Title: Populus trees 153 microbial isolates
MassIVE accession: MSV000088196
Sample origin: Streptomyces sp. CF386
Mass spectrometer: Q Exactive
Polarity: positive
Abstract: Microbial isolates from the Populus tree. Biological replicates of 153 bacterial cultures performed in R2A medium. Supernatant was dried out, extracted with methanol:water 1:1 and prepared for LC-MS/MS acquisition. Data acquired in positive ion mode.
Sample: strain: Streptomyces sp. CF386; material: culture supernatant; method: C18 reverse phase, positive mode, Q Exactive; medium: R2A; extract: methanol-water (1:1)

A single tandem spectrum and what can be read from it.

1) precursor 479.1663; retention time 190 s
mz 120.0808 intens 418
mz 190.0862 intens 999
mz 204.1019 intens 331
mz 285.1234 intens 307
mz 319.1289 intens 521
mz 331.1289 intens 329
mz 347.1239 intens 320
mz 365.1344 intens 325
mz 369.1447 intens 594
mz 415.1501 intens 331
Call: C22H27N2O10+ fits the precursor and fragments; [M+H]+ of C22H26N2O10. Structure not assigned.
Peak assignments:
  415.1501 C21H23N2O7+ (loss of CH2O2 + H2O)
  369.1447 C20H21N2O5+
  365.1344 C17H21N2O7+
  347.1239 C17H19N2O6+
  331.1289 C17H19N2O5+
  319.1289 C16H19N2O5+
  285.1234 C16H17N2O3+
  204.1019 C12H14NO2+
  190.0862 C11H12NO2+
  120.0808 C8H10N+
